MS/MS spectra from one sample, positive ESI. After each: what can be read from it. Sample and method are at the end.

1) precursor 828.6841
{184.0742, 100}; {146.9890, 17}; {185.0733, 9}; {826.5994, 9}; {828.6807, 7} [precursor]; {649.5289, 6}; {186.0844, 5}; {645.4796, 5} [C36H70O7P+]; {773.4984, 5}; {769.4755, 5}; {627.5316, 4}; {785.5234, 4}; {185.0520, 4}; {643.6890, 4}; {593.4730, 3}; {385.2671, 3}; {766.4741, 3}; {162.9592, 3}.
Assignment: [M+H]+ of PC O-40:2, C48H94NO7P (rule-based lipid annotation). Sum composition; the individual chains are not resolved. It comes off at 12.4 min.

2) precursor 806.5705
{184.0748, 100}; {146.9832, 29} [C4H4O4P+]; {806.5671, 23} [precursor]; {749.5090, 22} [C43H74O8P+]; {625.5181, 21}; {751.5301, 15} [C43H76O8P+]; {623.5023, 13}; {747.4917, 12} [C43H72O8P+]; {750.5171, 8}; {626.5168, 7}; {627.5277, 6}; {185.0799, 6}; {601.5240, 6}; {624.5007, 5} [C40H66NO4+]; {604.5412, 4}; {605.5562, 4}; {748.4998, 3}; {752.5325, 3}.
Assignment: Likely formula C46H80NO8P ([M+H]+, ion C46H81NO8P+). Likely class: Glycerophospholipids. (p = 0.91). It comes off at 12.4 min.

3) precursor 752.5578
{361.2744, 100} [C23H37O3+]; {184.0751, 42}; {362.2770, 37}; {392.2923, 18}; {363.2868, 18} [C23H39O3+]; {307.3006, 17} [C21H39O+]; {164.0097, 13} [C4H7NO4P+]; {611.5397, 12} [C41H71O3+]; {748.6088, 11}; {109.1046, 10}; {185.0775, 9}; {133.1050, 9}; {390.2762, 9}; {171.1167, 9} [C13H15+]; {609.5286, 8}; {695.4678, 8}; {95.0896, 7}; {573.4660, 7}.
Assignment: The ion is C43H79NO7P+. Likely class: Glycerophospholipids. (p = 0.99). It comes off at 12.1 min.

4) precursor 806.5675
{184.0749, 100}; {806.5643, 65} [precursor]; {747.4943, 40} [C43H72O8P+]; {146.9834, 39} [C4H4O4P+]; {623.4987, 38}; {625.5114, 21}; {749.5081, 19} [C43H74O8P+]; {748.4916, 16} [C42H71NO8P+]; {624.5005, 13}; {361.2713, 8} [C23H37O3+]; {601.5196, 6} [C39H69O4+]; {751.5117, 6}; {750.5253, 5}; {627.5303, 5}; {626.5306, 4}; {603.5337, 3}; {605.5560, 3}; {185.0755, 3}.
Assignment: Likely formula C46H80NO8P ([M+H]+, ion C46H81NO8P+). Likely class: Glycerophospholipids. (p = 0.91). It comes off at 11.3 min.

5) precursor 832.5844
{184.0731, 100}; {773.5129, 13} [C45H74O8P+]; {185.0763, 12}; {832.5773, 11} [precursor]; {649.5142, 8}; {124.9997, 8} [C2H6O4P+]; {829.5698, 6}; {162.9629, 6}; {146.9863, 6}; {775.5248, 5} [C45H76O8P+]; {630.5425, 5} [C40H72NO4+]; {177.1097, 5}; {828.5601, 5}; {645.4775, 5}; {164.9972, 5}; {199.1449, 4}; {652.5341, 4}; {695.6367, 4} [C47H83O3+].
Assignment: Lipid PC 40:7 (C48H82NO8P, [M+H]+); chains and positions are not fixed. (p = 0.93). It comes off at 12.4 min.

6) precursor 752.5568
{361.2723, 100} [C23H37O3+]; {184.0736, 74}; {362.2754, 21}; {307.3000, 20} [C21H39O+]; {203.1775, 19} [C15H23+]; {146.9817, 18}; {611.5355, 14} [C41H71O3+]; {392.2918, 13}; {294.3173, 13} [C20H40N+]; {123.1167, 13} [C9H15+]; {95.0884, 11}; {330.2752, 11}; {186.0794, 10}; {164.0118, 10}; {363.2847, 10}; {337.2726, 9} [C21H37O3+]; {266.2845, 8} [C18H36N+]; {612.5377, 8}.
Assignment: The ion is C43H79NO7P+. Likely class: Glycerophospholipids. (p = 0.99). It comes off at 12.6 min.

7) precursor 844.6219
{184.0749, 100}; {185.0833, 11}; {842.5936, 6}; {844.6112, 6} [precursor]; {736.5311, 6} [C42H75NO7P+]; {784.5298, 6}; {307.2992, 5} [C21H39O+]; {506.2386, 5}; {108.0917, 5}; {451.2675, 5}; {787.5509, 5}; {337.2650, 4}; {688.5578, 4} [C39H79NO6P+]; {782.5372, 4}; {841.6420, 4}; {656.4871, 4}; {810.6024, 4}.
Assignment: Level 3: PC O-42:8 | C50H86NO7P | [M+H]+. It comes off at 11.6 min.

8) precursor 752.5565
{361.2732, 100} [C23H37O3+]; {184.0749, 96}; {709.3803, 24}; {362.2793, 21}; {363.2855, 21}; {392.2914, 21}; {203.1812, 18}; {185.0779, 17}; {390.2763, 16}; {146.9804, 14}; {549.4762, 14}; {337.2725, 14} [C21H37O3+]; {294.3097, 13}; {711.3941, 12}; {709.5042, 11}; {149.1356, 11}; {393.2933, 11}; {611.5424, 10} [C41H71O3+].
Assignment: The ion is C43H79NO7P+. Likely class: Glycerophospholipids. (p = 0.99). It comes off at 11.6 min.

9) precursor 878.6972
{184.0740, 100}; {876.6652, 11}; {878.6937, 11} [precursor]; {811.5760, 8}; {104.1111, 6}; {819.6088, 6}; {820.5986, 6}; {518.3638, 5} [C27H53NO6P+]; {752.5135, 5}; {550.2761, 5}; {810.5828, 5}; {189.0916, 5} [C12H13O2+]; {695.5167, 5}; {818.5883, 5}; {278.2908, 4}.
Assignment: Lipid: PC O-44:5 (C52H96NO7P, [M+H]+). It comes off at 11.3 min.

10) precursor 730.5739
{184.0734, 100}; {339.2890, 25} [C21H39O3+]; {337.2709, 18} [C21H37O3+]; {392.2891, 9} [C20H43NO4P+]; {185.0777, 6}; {338.2766, 6}; {589.5504, 6} [C39H73O3+]; {95.0889, 4}; {340.2861, 4}; {123.1188, 4}; {466.3250, 3}; {364.2630, 3}; {308.3040, 3}; {585.5170, 3}; {307.2970, 3}; {281.2729, 3}; {305.3023, 3}; {97.1046, 3}.
Assignment: The ion is C41H81NO7P+. Likely class: Glycerophospholipids. (p = 1.00). It comes off at 11.8 min.

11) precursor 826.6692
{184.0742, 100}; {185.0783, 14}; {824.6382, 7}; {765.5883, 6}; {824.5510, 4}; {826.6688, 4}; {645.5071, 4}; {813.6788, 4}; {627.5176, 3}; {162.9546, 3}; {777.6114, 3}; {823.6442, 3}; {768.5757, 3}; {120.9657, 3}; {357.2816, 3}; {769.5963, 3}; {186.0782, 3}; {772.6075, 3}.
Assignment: [M+H]+ of PC O-40:3, C48H92NO7P (rule-based lipid annotation). Sum composition; the individual chains are not resolved. It comes off at 12.6 min.

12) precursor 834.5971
{184.0749, 100}; {146.9839, 25} [C4H4O4P+]; {832.5812, 24}; {834.5986, 23} [precursor]; {649.5082, 16}; {773.5125, 15}; {775.5180, 14}; {650.5263, 9}; {777.5349, 8}; {653.5439, 6}; {148.9846, 5}; {647.4962, 5} [C36H72O7P+]; {651.5340, 5}; {831.5696, 5}; {162.9569, 5}; {630.5447, 4} [C40H72NO4+]; {631.5515, 4}; {654.5427, 4}.
Assignment: Lipid PC 40:6 (C48H84NO8P, [M+H]+); chains and positions are not fixed. (p = 0.91). It comes off at 12.1 min.

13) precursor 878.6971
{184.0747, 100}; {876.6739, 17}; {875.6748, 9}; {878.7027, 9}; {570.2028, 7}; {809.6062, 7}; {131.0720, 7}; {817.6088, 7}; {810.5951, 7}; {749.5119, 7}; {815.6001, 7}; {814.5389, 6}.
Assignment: [M+H]+ of PC O-44:5, C52H96NO7P (rule-based lipid annotation). It comes off at 11.5 min.

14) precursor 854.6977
{184.0749, 100}; {675.5358, 19} [C38H76O7P+]; {854.7048, 16} [precursor]; {185.0765, 12}; {87.0484, 10}; {852.6636, 9}; {348.2060, 9}; {799.5261, 9}; {852.5763, 9}; {331.2161, 7}; {796.5201, 7}; {333.2036, 7} [C20H29O4+]; {671.9134, 7}; {535.2700, 6}; {852.7214, 6}; {255.1272, 6}; {850.6962, 6}; {359.0303, 6}.
Assignment: Level 3: PC O-42:3 | C50H96NO7P | [M+H]+. It comes off at 12.8 min.

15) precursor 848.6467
{184.0745, 100}; {185.0796, 15}; {787.5630, 15}; {788.5536, 9}; {846.6375, 8}; {643.6021, 7} [C43H79O3+]; {186.1070, 7}; {97.0674, 6}; {164.0147, 6}; {783.5693, 6}; {790.5527, 6}; {782.6172, 6} [C49H85NO4P+]; {264.0904, 5}; {788.6175, 5}.
Assignment: Level 3: PC O-42:6 | C50H90NO7P | [M+H]+. Sum composition; the individual chains are not resolved. It comes off at 12.1 min.

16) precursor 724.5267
{361.2715, 100} [C23H37O3+]; {184.0752, 89}; {337.2754, 23}; {203.1818, 23}; {279.2675, 20} [C19H35O+]; {583.5008, 17}; {681.4893, 16} [C39H70O7P+]; {362.2762, 15}; {121.1052, 15}; {93.0710, 12} [C7H9+]; {721.5926, 10}; {364.2555, 9}; {146.9790, 8}; {363.2921, 8}; {359.2559, 8} [C23H35O3+]; {161.1347, 8}; {584.5150, 7} [C35H71NO3P+]; {585.5197, 7}.
Assignment: The ion is C41H75NO7P+. Likely class: Glycerophospholipids. (p = 0.98). It comes off at 11.4 min.

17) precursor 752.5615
{361.2755, 100}; {184.0761, 41}; {362.2770, 32}; {392.2931, 17}; {611.5456, 14}; {203.1813, 12}; {363.2852, 9}; {389.3046, 9} [C25H41O3+]; {752.5543, 8} [precursor]; {186.0772, 7} [C8H12NO4+]; {146.9859, 6}; {390.2805, 6} [C27H36NO+]; {86.1010, 6}; {748.6139, 6}; {750.5359, 5}; {185.0826, 5}; {307.2994, 5} [C21H39O+]; {609.5241, 5}.
Assignment: The ion is C43H79NO7P+. Likely class: Glycerophospholipids. (p = 0.99). It comes off at 12.1 min.

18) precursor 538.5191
{264.2685, 100} [C18H34N+]; {282.2792, 35} [C18H36NO+]; {265.2722, 33}; {252.2688, 13} [C17H34N+]; {98.1128, 4}; {281.2926, 4}; {283.2724, 4}; {520.5078, 4}; {380.1826, 3}; {153.0551, 3}; {387.2862, 3}; {479.4583, 3}; {177.1677, 2}; {211.2106, 2}; {268.2566, 2}; {381.1836, 2}; {502.5021, 2}; {370.8420, 2}.
Assignment: ceramide; Cer 18:1;O2/16:0; C34H67NO3; [M+H]+. It comes off at 12.5 min.

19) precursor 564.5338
{264.2674, 100} [C18H34N+]; {262.2509, 43} [C18H32N+]; {282.2774, 23} [C18H36NO+]; {265.2763, 14}; {252.2687, 14} [C17H34N+]; {263.2541, 7}; {280.2614, 6} [C18H34NO+]; {250.2549, 5}; {561.4995, 5}; {310.3059, 5}; {281.2661, 4}; {252.3015, 3}; {191.1791, 3}; {283.2865, 3}; {292.2677, 3}; {421.2089, 3}; {266.2904, 3}; {266.2740, 3}.
Assignment: Lipid: Cer 36:2;O2 (C36H69NO3, [M+H]+). Only the total of carbons and double bonds is known. It comes off at 12.6 min.

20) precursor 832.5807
{184.0734, 100}; {832.5794, 31} [precursor]; {773.4987, 19}; {185.0755, 18}; {146.9815, 13} [C2H5NaO4P+]; {649.5125, 12}; {651.5220, 10}; {775.5167, 9}; {650.5342, 9}; {361.2680, 8} [C21H38NaO3+]; {830.5792, 6}; {774.5665, 5}; {771.5330, 4} [C44H77NaO7P+]; {335.2578, 4}; {653.5585, 4}; {776.5797, 4}; {355.0708, 4}; {164.9958, 4}.
Assignment: The ion is C46H84NNaO8P+. Likely class: Glycerophospholipids. Another ion of the same compound would help confirm this. (p = 0.96). It comes off at 11.4 min.

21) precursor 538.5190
{264.2688, 100} [C18H34N+]; {265.2717, 18}; {282.2792, 12} [C18H36NO+]; {252.2697, 10} [C17H34N+]; {283.2794, 3}; {253.2701, 2}.
Assignment: [M+H]+ of Cer 18:1;O2/16:0, C34H67NO3 (rule-based lipid annotation). Double-bond positions are not determined. It comes off at 12.5 min.

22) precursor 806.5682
{184.0740, 100}; {146.9841, 14} [C4H4O4P+]; {806.5667, 12} [precursor]; {747.4925, 8} [C43H72O8P+]; {623.4962, 8}; {185.0791, 5}; {601.5154, 4} [C39H69O4+]; {625.5173, 4}; {749.5060, 3}; {361.2685, 3}; {164.9916, 3}; {627.5262, 2}; {624.4953, 2}; {748.5003, 2}.
Assignment: Likely formula C46H80NO8P ([M+H]+, ion C46H81NO8P+). Likely class: Glycerophospholipids. (p = 0.95). It comes off at 11.8 min.

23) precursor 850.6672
{184.0748, 100}; {848.6517, 24}; {791.5792, 12}; {263.2290, 7}; {355.0578, 7}; {356.0615, 6}; {546.2216, 6}; {605.5514, 6} [C39H73O4+]; {789.5605, 5}; {185.0807, 5}; {846.6213, 5}; {146.9866, 5}; {846.7056, 5}; {792.6088, 5}; {848.7769, 4}; {551.5209, 4} [C39H67O+]; {667.4872, 4}; {850.6621, 4} [precursor].
Assignment: Likely formula C50H92NO7P ([M+H]+, ion C50H93NO7P+). Likely class: Glycerophospholipids. (p = 0.98). It comes off at 12.1 min.

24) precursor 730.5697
{184.0732, 100}; {339.2870, 13} [C21H39O3+]; {337.2767, 12}; {392.2908, 8} [C20H43NO4P+]; {307.2988, 5} [C21H39O+]; {340.2921, 5}; {264.2684, 4}; {587.5287, 3}; {728.5751, 3}; {591.5602, 3}; {121.1081, 3}; {184.1264, 3}; {185.0759, 2}; {105.0731, 2}; {107.0866, 2}; {728.5114, 2}; {294.3048, 2}.
Assignment: The ion is C41H81NO7P+. Likely class: Glycerophospholipids. (p = 0.91). It comes off at 12.3 min.

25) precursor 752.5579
{361.2744, 100} [C23H37O3+]; {184.0737, 83}; {146.9845, 28} [C4H4O4P+]; {392.2922, 26}; {362.2771, 24}; {307.2959, 23}; {611.5378, 19} [C41H71O3+]; {164.0100, 13} [C4H7NO4P+]; {120.9697, 12}; {135.1198, 11}; {185.0744, 11}; {119.0877, 10}; {389.3028, 9} [C25H41O3+]; {91.0573, 9}; {363.2817, 9}; {390.2690, 9}; {95.0934, 8}; {269.2234, 8}.
Assignment: The ion is C43H79NO7P+. Likely class: Glycerophospholipids. (p = 0.99). It comes off at 12.7 min.

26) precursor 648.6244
{264.2662, 100} [C18H34N+]; {282.2788, 21} [C18H36NO+]; {265.2703, 11}; {252.2643, 11}; {253.2700, 9}; {193.0921, 7}; {284.2882, 6}; {556.5178, 6}; {184.0764, 5}; {630.6181, 5} [C42H80NO2+]; {235.2129, 4}; {600.6141, 4}; {282.3214, 4}; {378.3659, 4}; {223.0908, 4}; {349.3384, 4}; {327.1707, 3}; {371.3051, 3}.
Assignment: Fragments are those of a ceramide. Mass fits Cer 18:1;O2/24:1, C42H81NO3, as [M+H]+. It comes off at 12.5 min.

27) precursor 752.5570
{361.2725, 100} [C23H37O3+]; {184.0744, 75}; {362.2755, 29}; {392.2941, 17}; {185.0777, 15}; {203.1790, 14} [C15H23+]; {146.9855, 13}; {711.3891, 13}; {709.3857, 11}; {119.0881, 10}; {363.2865, 8} [C23H39O3+]; {201.1685, 8}; {612.5322, 8} [C40H70NO3+]; {390.2728, 8}; {695.4464, 8}; {710.3832, 8}; {387.2852, 8}; {551.4939, 7}.
Assignment: The ion is C43H79NO7P+. Likely class: Glycerophospholipids. (p = 0.99). It comes off at 11.6 min.

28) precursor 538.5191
{264.2690, 100} [C18H34N+]; {282.2798, 20} [C18H36NO+]; {265.2706, 16}; {252.2680, 11} [C17H34N+]; {283.2849, 3}.
Assignment: [M+H]+ of Cer 18:1;O2/16:0, C34H67NO3 (rule-based lipid annotation). It comes off at 12.5 min.

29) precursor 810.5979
{184.0743, 100}; {146.9837, 14} [C4H4O4P+]; {810.6008, 14} [precursor]; {808.5784, 7}; {749.5099, 6}; {751.5193, 6}; {185.0776, 6}; {625.5140, 6}; {748.4984, 4}; {750.5154, 3}; {624.5020, 3}; {807.5753, 3}; {627.5258, 3}; {626.5115, 3}; {603.5307, 2}; {605.5477, 2}.
Assignment: Likely formula C46H84NO8P ([M+H]+, ion C46H85NO8P+). Likely class: Glycerophospholipids. (p = 0.93). It comes off at 11.3 min.

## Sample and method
Sample origin: Homo sapiens
Acquired on: maXis
Extract: ethyl acetate and methanol
Clinical group: cystic fibrosis
Method: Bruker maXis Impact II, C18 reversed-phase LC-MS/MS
Material: sputum
Dataset: Longitudinal CF Sputum Samples
Accession: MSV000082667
